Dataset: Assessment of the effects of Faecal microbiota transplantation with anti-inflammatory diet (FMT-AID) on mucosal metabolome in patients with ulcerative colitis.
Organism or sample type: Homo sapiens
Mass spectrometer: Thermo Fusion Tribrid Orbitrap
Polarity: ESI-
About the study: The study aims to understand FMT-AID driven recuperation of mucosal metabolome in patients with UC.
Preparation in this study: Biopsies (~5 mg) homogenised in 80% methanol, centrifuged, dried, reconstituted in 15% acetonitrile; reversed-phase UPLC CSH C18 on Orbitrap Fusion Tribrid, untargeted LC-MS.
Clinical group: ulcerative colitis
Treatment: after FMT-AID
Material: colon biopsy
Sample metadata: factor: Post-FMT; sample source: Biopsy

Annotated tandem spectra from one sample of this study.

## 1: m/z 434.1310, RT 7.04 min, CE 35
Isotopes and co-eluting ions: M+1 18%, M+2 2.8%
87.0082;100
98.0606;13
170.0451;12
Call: Ion formula probably C17H24NO12-. Confidence 0.72.
Fragment ions: 87.0082 C3H3O3-; 98.0606 C5H8NO-; 170.0451 C7H8NO4-
Ranked candidates for C17H25NO12 [M-H]-: CC(=O)NC1C(O)CC(O)(C(=O)O)OC1C(OC(C)=O)C(COC(C)=O)OC(C)=O (33%); something else (67%)

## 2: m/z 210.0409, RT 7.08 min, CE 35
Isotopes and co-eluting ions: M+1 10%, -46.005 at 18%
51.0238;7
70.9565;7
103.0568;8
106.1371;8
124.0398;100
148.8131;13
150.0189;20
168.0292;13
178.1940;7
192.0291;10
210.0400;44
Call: Ion formula C9H8NO5-; adduct and structure open. Likely class: Benzene and substituted derivatives. Confidence 1.00.
Fragment ions: 51.0238 C4H3-; 124.0398 C6H6NO2- (C3H2O3 lost); 150.0189 C7H4NO3- (C2H4O2 lost); 168.0292 C7H6NO4- (C2H2O lost); 192.0291 C9H6NO4- (H2O lost); 210.0400 C9H8NO5- precursor

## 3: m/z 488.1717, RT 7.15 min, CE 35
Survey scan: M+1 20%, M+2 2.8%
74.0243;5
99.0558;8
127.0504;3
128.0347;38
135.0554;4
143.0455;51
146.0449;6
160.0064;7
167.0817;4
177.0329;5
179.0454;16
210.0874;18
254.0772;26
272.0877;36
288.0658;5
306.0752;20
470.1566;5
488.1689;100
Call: Likely formula C20H31N3O9S ([M-H]-, ion C20H30N3O9S-). Likely class: Carboxylic acids and derivatives. Confidence 0.94.
Fragment ions: 74.0243 C2H4NO2-; 99.0558 C4H7N2O-; 127.0504 C5H7N2O2-; 128.0347 C5H6NO3-; 135.0554 C7H7N2O-; 143.0455 C5H7N2O3-; 146.0449 C5H8NO4-; 160.0064 C5H6NO3S-; 167.0817 C8H11N2O2-; 179.0454 C8H7N2O3-; 210.0874 C9H12N3O3-; 254.0772 C10H12N3O5-; 272.0877 C10H14N3O6-; 470.1566 C20H28N3O8S- (H2O lost); 488.1689 C20H30N3O9S- precursor

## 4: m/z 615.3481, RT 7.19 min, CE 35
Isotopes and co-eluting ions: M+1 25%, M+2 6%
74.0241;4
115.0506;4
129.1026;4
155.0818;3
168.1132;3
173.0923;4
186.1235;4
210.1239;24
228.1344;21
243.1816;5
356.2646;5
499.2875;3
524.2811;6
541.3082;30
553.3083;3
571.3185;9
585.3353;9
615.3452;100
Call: Ion formula C26H47N8O9-; adduct and structure open. Likely class: Carboxylic acids and derivatives. Confidence 0.98.
Fragment ions: 74.0241 C2H4NO2-; 115.0506 C4H7N2O2-; 129.1026 C6H13N2O-; 155.0818 C7H11N2O2-; 168.1132 C8H14N3O-; 173.0923 C7H13N2O3-; 186.1235 C8H16N3O2-; 210.1239 C10H16N3O2-; 228.1344 C10H18N3O3-; 243.1816 C11H23N4O2-; 356.2646 C17H34N5O3-; 524.2811 C23H38N7O7- (C3H9NO2 lost); 541.3082 C23H41N8O7- (C3H6O2 lost); 553.3083 C24H41N8O7- (C2H6O2 lost); 571.3185 C24H43N8O8- (C2H4O lost); 585.3353 C25H45N8O8- (CH2O lost); 615.3452 C26H47N8O9- precursor

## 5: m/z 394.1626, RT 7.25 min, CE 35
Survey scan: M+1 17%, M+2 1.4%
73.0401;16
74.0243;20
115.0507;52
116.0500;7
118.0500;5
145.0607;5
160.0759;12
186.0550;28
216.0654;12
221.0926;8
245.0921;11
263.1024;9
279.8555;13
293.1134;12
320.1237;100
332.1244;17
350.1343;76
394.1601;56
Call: Ion formula C18H24N3O7-; adduct and structure open. Likely class: Polypeptides. Confidence 1.00.
Fragment ions: 73.0401 C2H5N2O-; 74.0243 C2H4NO2-; 115.0507 C4H7N2O2-; 116.0500 C8H6N-; 118.0500 C4H8NO3-; 145.0607 C5H9N2O3-; 160.0759 C10H10NO-; 186.0550 C11H8NO2-; 216.0654 C12H10NO3-; 221.0926 C11H13N2O3-; 245.0921 C13H13N2O3-; 263.1024 C13H15N2O4-; 293.1134 C14H17N2O5-; 320.1237 C15H18N3O5- (C3H6O2 lost); 332.1244 C16H18N3O5- (C2H6O2 lost); 350.1343 C16H20N3O6- (C2H4O lost); 394.1601 C18H24N3O7- precursor

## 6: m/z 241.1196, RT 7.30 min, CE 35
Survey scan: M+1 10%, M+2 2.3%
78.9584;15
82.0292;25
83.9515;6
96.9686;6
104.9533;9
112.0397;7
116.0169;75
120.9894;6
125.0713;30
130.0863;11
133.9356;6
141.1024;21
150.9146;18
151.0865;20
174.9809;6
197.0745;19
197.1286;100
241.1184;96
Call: Likely formula C11H18N2O4 ([M-H]-, ion C11H17N2O4-). Likely class: Carboxylic acids and derivatives. Confidence 0.95.
Fragment ions: 82.0292 C4H4NO-; 112.0397 C5H6NO2-; 125.0713 C6H9N2O-; 130.0863 C6H12NO2-; 141.1024 C7H13N2O-; 151.0865 C8H11N2O- (C3H6O3 lost); 197.1286 C10H17N2O2- (CO2 lost); 241.1184 C11H17N2O4- precursor
Ranked candidates for C11H18N2O4 [M-H]-: Pyroglutamylleucine, CC(C)CC(NC(=O)C1CCC(=O)N1)C(=O)O (35%); PyroglutamylIsoleucine, CCC(C)C(NC(=O)C1CCC(=O)N1)C(=O)O (5%); something else (60%)

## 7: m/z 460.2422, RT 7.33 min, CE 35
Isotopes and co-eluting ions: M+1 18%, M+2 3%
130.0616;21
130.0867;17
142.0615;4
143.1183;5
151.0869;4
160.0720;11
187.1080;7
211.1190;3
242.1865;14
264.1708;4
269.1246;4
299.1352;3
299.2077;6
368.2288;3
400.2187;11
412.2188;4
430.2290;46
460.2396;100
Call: Ion formula C19H34N5O8-; adduct and structure open. Likely class: Polypeptides. Confidence 0.99.
Fragment ions: 130.0616 C4H8N3O2-; 130.0867 C6H12NO2-; 142.0615 C5H8N3O2-; 143.1183 C7H15N2O-; 151.0869 C8H11N2O-; 160.0720 C5H10N3O3-; 187.1080 C8H15N2O3-; 211.1190 C9H15N4O2-; 242.1865 C12H24N3O2-; 264.1708 C14H22N3O2-; 269.1246 C11H17N4O4-; 299.1352 C12H19N4O5-; 299.2077 C14H27N4O3-; 368.2288 C17H30N5O4- (C2H4O4 lost); 400.2187 C17H30N5O6- (C2H4O2 lost); 412.2188 C18H30N5O6- (CH4O2 lost); 430.2290 C18H32N5O7- (CH2O lost); 460.2396 C19H34N5O8- precursor

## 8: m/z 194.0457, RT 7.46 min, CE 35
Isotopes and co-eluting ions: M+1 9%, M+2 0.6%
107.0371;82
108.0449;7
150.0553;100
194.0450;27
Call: Best structure, with high confidence: N-Acetyl Mesalazine, CC(=O)Nc1ccc(O)c(C(=O)O)c1 (C9H9NO4, [M-H]-). Likely class: Benzene and substituted derivatives. Confidence 0.96.
Fragment ions: 107.0371 C6H5NO-•; 108.0449 C6H6NO- (C3H2O3 lost); 150.0553 C8H8NO2- (CO2 lost); 194.0450 C9H8NO4- precursor
Ranked candidates for C9H9NO4 [M-H]-: N-Acetyl Mesalazine, CC(=O)Nc1ccc(O)c(C(=O)O)c1 (96%); something else (4%)

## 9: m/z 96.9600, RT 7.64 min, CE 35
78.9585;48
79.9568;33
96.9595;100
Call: Not annotated.

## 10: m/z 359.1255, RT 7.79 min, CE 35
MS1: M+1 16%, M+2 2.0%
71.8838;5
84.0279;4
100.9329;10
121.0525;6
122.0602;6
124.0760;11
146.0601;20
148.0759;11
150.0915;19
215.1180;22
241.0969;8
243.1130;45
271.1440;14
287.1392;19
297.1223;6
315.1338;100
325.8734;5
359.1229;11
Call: Likely formula C18H20N2O6 ([M-H]-, ion C18H19N2O6-). Likely class: Tetrapyrroles and derivatives. Confidence 0.98.
Fragment ions: 122.0602 C7H8NO-; 124.0760 C7H10NO-; 146.0601 C9H8NO-; 148.0759 C9H10NO-; 150.0915 C9H12NO-; 215.1180 C13H15N2O-; 241.0969 C14H13N2O2-; 243.1130 C14H15N2O2-; 271.1440 C16H19N2O2- (C2O4 lost); 287.1392 C16H19N2O3- (C2O3 lost); 297.1223 C17H17N2O3- (CH2O3 lost); 315.1338 C17H19N2O4- (CO2 lost); 359.1229 C18H19N2O6- precursor
Ranked candidates for C18H20N2O6 [M-H]-: CC1=C(CCC(=O)O)C(=Cc2[nH]c(C=O)c(C)c2CCC(=O)O)NC1=O (in silico) (12%); something else (88%)

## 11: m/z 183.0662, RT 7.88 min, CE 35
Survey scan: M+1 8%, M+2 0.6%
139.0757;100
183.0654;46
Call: Likely formula C9H12O4 ([M-H]-, ion C9H11O4-). Confidence 0.99.
Fragment ions: 139.0757 C8H11O2- (CO2 lost); 183.0654 C9H11O4- precursor
Ranked candidates for C9H12O4 [M-H]-: bicyclo[2.2.1]heptane-2,3-dicarboxylic acid, O=C(O)C1C2CCC(C2)C1C(=O)O (21%); 1-methylcyclohex-4-ene-1,2-dicarboxylic acid, CC1(C(=O)O)CC=CCC1C(=O)O (3%); something else (76%)

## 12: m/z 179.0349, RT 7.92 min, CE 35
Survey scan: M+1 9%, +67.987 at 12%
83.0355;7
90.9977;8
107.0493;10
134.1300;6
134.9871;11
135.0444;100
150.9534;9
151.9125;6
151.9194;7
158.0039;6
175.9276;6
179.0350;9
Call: Likely formula C9H8O4 ([M-H]-, ion C9H7O4-). Confidence 0.95.
Fragment ions: 107.0493 C7H7O- (C2O3 lost); 135.0444 C8H7O2- (CO2 lost); 179.0350 C9H7O4- precursor

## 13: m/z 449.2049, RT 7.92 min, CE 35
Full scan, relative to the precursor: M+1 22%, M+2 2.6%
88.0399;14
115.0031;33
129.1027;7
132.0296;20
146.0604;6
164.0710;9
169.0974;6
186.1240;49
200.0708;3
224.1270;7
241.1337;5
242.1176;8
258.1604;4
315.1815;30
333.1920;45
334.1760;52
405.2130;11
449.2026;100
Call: Likely formula C21H30N4O7 ([M-H]-, ion C21H29N4O7-). Likely class: Polypeptides. Confidence 0.99.
Fragment ions: 88.0399 C3H6NO2-; 115.0031 C4H3O4-; 129.1027 C6H13N2O-; 132.0296 C4H6NO4-; 146.0604 C9H8NO-; 164.0710 C9H10NO2-; 169.0974 C8H13N2O2-; 186.1240 C8H16N3O2-; 200.0708 C12H10NO2-; 224.1270 C10H16N4O2-•; 241.1337 C15H17N2O-; 242.1176 C15H16NO2-; 258.1604 C15H20N3O-; 315.1815 C17H23N4O2-; 333.1920 C17H25N4O3-; 334.1760 C17H24N3O4-; 405.2130 C20H29N4O5- (CO2 lost); 449.2026 C21H29N4O7- precursor

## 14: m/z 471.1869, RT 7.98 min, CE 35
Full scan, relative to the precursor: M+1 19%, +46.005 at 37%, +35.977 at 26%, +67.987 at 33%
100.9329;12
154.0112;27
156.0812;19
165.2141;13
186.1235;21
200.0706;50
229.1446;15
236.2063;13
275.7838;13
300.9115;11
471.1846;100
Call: Likely formula C21H30N4O7 ([M+Na-2H]-, ion C21H28N4NaO7-). Likely class: Polypeptides. Another ion of the same compound would help confirm this. Confidence 0.93.
Fragment ions: 154.0112 C4H5NNaO4-; 156.0812 C11H10N-; 186.1235 C8H16N3O2-; 200.0706 C12H10NO2-; 229.1446 C13H17N4-; 471.1846 C21H28N4NaO7- precursor

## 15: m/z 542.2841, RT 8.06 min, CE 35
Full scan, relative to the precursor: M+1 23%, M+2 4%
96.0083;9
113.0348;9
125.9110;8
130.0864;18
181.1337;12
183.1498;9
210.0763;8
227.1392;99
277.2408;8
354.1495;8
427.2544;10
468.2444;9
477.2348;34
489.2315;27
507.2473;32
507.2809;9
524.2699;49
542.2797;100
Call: Likely formula C24H41N5O9 ([M-H]-, ion C24H40N5O9-). Likely class: Polypeptides. Confidence 0.97.
Fragment ions: 96.0083 C4H2NO2-; 113.0348 C4H5N2O2-; 130.0864 C6H12NO2-; 181.1337 C10H17N2O-; 183.1498 C10H19N2O-; 210.0763 C10H12NO4-; 227.1392 C11H19N2O3-; 354.1495 C12H24N3O9-; 427.2544 C20H35N4O6-; 468.2444 C21H34N5O7- (C3H6O2 lost); 477.2348 C23H33N4O7- (CH7NO2 lost); 489.2315 C24H33N4O7- (2 H2O + NH3 lost); 524.2699 C24H38N5O8- (H2O lost); 542.2797 C24H40N5O9- precursor

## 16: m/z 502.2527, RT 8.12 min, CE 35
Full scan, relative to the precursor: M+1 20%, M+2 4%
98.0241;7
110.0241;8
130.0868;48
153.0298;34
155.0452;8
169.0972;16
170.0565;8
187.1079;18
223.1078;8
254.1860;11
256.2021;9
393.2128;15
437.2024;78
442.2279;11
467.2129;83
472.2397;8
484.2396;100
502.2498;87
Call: Ion formula C21H36N5O9-; adduct and structure open. Likely class: Polypeptides. Confidence 0.99.
Fragment ions: 98.0241 C4H4NO2-; 110.0241 C5H4NO2-; 130.0868 C6H12NO2-; 153.0298 C6H5N2O3-; 155.0452 C6H7N2O3-; 169.0972 C8H13N2O2-; 170.0565 C6H8N3O3-; 187.1079 C8H15N2O3-; 223.1078 C11H15N2O3-; 254.1860 C13H24N3O2-; 256.2021 C13H26N3O2-; 393.2128 C19H29N4O5-; 437.2024 C20H29N4O7- (CH7NO2 lost); 442.2279 C19H32N5O7- (C2H4O2 lost); 467.2129 C21H31N4O8- (H2O + NH3 lost); 472.2397 C20H34N5O8- (CH2O lost); 484.2396 C21H34N5O8- (H2O lost); 502.2498 C21H36N5O9- precursor

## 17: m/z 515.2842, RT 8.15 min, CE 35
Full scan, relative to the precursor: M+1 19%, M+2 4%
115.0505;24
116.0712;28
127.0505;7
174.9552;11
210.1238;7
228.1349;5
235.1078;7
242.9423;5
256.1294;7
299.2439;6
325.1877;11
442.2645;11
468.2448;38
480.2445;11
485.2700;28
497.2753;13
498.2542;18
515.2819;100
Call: Likely formula C22H40N6O8 ([M-H]-, ion C22H39N6O8-). Likely class: Carboxylic acids and derivatives. Confidence 0.99.
Fragment ions: 115.0505 C4H7N2O2-; 116.0712 C5H10NO2-; 127.0505 C5H7N2O2-; 210.1238 C10H16N3O2-; 228.1349 C10H18N3O3-; 235.1078 C12H15N2O3-; 256.1294 C11H18N3O4-; 299.2439 C15H31N4O2-; 442.2645 C20H36N5O6- (C2H3NO2 lost); 468.2448 C21H34N5O7- (CH5NO lost); 480.2445 C22H34N5O7- (H2O + NH3 lost); 485.2700 C21H37N6O7- (CH2O lost); 498.2542 C22H36N5O8- (NH3 lost); 515.2819 C22H39N6O8- precursor

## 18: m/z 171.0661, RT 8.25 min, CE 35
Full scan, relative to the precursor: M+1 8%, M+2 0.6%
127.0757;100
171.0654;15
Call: Likely formula C8H12O4 ([M-H]-, ion C8H11O4-). Confidence 0.97.
Fragment ions: 127.0757 C7H11O2- (CO2 lost); 171.0654 C8H11O4- precursor
Ranked candidates for C8H12O4 [M-H]-: 1,4-Cyclohexanedicarboxylic acid, O=C(O)C1CCC(C(=O)O)CC1 (20%); cyclohexane-1,1-dicarboxylic acid, O=C(O)C1(C(=O)O)CCCCC1 (7%); 1,2-Cyclohexanedicarboxylic acid, O=C(O)C1CCCCC1C(=O)O (6%); 1,3-Cyclohexanedicarboxylic acid, O=C(O)C1CCCC(C(=O)O)C1 (5%); something else (62%)

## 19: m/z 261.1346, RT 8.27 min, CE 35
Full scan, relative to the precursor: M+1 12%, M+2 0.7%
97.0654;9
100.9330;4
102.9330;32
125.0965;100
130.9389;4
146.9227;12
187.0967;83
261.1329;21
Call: Ion formula C12H21O6-; adduct and structure open. Likely class: Hydroxy acids and derivatives. Confidence 1.00.
Fragment ions: 97.0654 C6H9O-; 125.0965 C8H13O-; 187.0967 C9H15O4- (C3H6O2 lost); 261.1329 C12H21O6- precursor

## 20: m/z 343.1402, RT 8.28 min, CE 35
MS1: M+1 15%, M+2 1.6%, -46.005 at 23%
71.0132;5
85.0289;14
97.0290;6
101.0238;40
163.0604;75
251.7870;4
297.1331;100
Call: Ion formula C16H23O8-; adduct and structure open. Confidence 1.00.
Fragment ions: 71.0132 C3H3O2-; 85.0289 C4H5O2-; 97.0290 C5H5O2-; 101.0238 C4H5O3-; 163.0604 C6H11O5-; 297.1331 C15H21O6- (CH2O2 lost)

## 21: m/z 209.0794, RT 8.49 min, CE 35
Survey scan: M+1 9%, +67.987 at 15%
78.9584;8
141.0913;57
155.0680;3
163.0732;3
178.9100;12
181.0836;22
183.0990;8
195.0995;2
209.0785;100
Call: Ion formula C9H14NaO4-; adduct and structure open. Another ion of the same compound would help confirm this. Confidence 0.98.
Fragment ions: 141.0913 C8H13O2- (CHNaO2 lost); 155.0680 C6H12NaO3- (C3H2O lost); 163.0732 C8H12NaO2- (CH2O2 lost); 181.0836 C8H14NaO3- (CO lost); 209.0785 C9H14NaO4- precursor

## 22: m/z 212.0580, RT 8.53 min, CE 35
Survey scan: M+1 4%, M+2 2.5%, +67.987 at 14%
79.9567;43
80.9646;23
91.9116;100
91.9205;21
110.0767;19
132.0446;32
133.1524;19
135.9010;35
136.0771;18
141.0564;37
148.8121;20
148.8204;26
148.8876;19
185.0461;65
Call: Unassigned.

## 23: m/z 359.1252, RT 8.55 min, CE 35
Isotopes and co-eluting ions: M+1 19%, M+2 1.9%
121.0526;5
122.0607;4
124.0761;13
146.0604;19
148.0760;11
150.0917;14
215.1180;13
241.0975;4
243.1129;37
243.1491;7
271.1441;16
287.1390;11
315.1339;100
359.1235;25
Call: Likely formula C18H20N2O6 ([M-H]-, ion C18H19N2O6-). Likely class: Tetrapyrroles and derivatives. Confidence 0.99.
Fragment ions: 122.0607 C7H8NO-; 124.0761 C7H10NO-; 146.0604 C9H8NO-; 148.0760 C9H10NO-; 150.0917 C9H12NO-; 215.1180 C13H15N2O-; 241.0975 C14H13N2O2-; 243.1129 C14H15N2O2-; 243.1491 C15H19N2O-; 271.1441 C16H19N2O2- (C2O4 lost); 287.1390 C16H19N2O3- (C2O3 lost); 315.1339 C17H19N2O4- (CO2 lost); 359.1235 C18H19N2O6- precursor
Ranked candidates for C18H20N2O6 [M-H]-: CC1=C(CCC(=O)O)C(=Cc2[nH]c(C=O)c(C)c2CCC(=O)O)NC1=O (in silico) (12%); something else (88%)

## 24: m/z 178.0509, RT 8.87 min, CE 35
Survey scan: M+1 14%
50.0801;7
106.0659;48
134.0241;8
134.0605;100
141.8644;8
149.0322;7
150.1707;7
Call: Likely formula C9H9NO3 ([M-H]-, ion C9H8NO3-). Confidence 0.92.
Fragment ions: 106.0659 C7H8N- (C2O3 lost); 134.0241 C7H4NO2- (C2H4O lost); 134.0605 C8H8NO- (CO2 lost)

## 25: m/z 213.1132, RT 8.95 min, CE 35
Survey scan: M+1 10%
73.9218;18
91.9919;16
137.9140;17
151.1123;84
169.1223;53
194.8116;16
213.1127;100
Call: Likely formula C11H18O4 ([M-H]-, ion C11H17O4-). Confidence 0.93.
Fragment ions: 151.1123 C10H15O- (CH2O3 lost); 169.1223 C10H17O2- (CO2 lost); 213.1127 C11H17O4- precursor

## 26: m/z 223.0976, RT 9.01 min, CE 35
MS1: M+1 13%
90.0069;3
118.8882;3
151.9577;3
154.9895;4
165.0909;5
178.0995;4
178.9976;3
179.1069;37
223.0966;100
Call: Ion formula C12H15O4-; adduct and structure open. Confidence 1.00.
Fragment ions: 165.0909 C10H13O2- (C2H2O2 lost); 179.1069 C11H15O2- (CO2 lost); 223.0966 C12H15O4- precursor
Ranked candidates for C12H16O4 [M-H]-: Olivetolcarboxylic acid, CCCCCc1cc(O)cc(O)c1C(=O)O (10%); something else (90%)

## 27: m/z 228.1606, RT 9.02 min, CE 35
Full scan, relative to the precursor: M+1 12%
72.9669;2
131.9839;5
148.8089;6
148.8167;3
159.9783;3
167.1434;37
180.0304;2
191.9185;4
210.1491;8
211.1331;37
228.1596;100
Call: Likely formula C12H23NO3 ([M-H]-, ion C12H22NO3-). Likely class: Fatty Acyls. Confidence 0.97.
Fragment ions: 167.1434 C11H19O- (CH3NO2 lost); 210.1491 C12H20NO2- (H2O lost); 211.1331 C12H19O3- (NH3 lost); 228.1596 C12H22NO3- precursor
Ranked candidates for C12H23NO3 [M-H]-: 12-amino-12-oxododecanoic acid, NC(=O)CCCCCCCCCCC(=O)O (in silico) (12%); something else (88%)

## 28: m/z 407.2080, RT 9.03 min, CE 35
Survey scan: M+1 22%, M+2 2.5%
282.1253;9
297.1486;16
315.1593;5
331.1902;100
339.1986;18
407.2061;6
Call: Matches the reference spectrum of Hydrocortisone. Formula C21H30O5, ion [M+HCOO]-, structure C1(O)CC2(C)C(CCC2(O)C(=O)CO)C2CCC3=CC(=O)CCC3(C)C12. Compound class: Lipids and lipid-like molecules > Steroids and steroid derivatives.
Fragment ions: 297.1486 C19H21O3-; 315.1593 C19H23O4- (C3H8O3 lost); 331.1902 C20H27O4- from *C(=O)C1(O)CCC2C3CCC4=CC(=O)CCC4(C)C3C(O)CC21C; 407.2061 C22H31O7- precursor

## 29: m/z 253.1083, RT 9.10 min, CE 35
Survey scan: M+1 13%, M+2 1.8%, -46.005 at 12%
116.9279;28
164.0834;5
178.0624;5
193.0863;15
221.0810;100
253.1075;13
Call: Ion formula C13H17O5-; adduct and structure open. Confidence 0.99.
Fragment ions: 193.0863 C11H13O3- (C2H4O2 lost); 221.0810 C12H13O4- (CH4O lost); 253.1075 C13H17O5- precursor
